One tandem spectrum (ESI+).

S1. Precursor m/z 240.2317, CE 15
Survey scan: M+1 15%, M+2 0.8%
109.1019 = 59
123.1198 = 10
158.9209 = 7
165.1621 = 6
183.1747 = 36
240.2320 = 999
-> The ion is C15H30NO+. Observed at 691 s.
Peak formulas, by exact mass: 240.2320 C15H30NO+ precursor; 183.1747 C12H23O+ (loss of C3H7N); 109.1019 C8H13+ (loss of C7H17NO)

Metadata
Acquired on: Waters SYNAPT G2-S
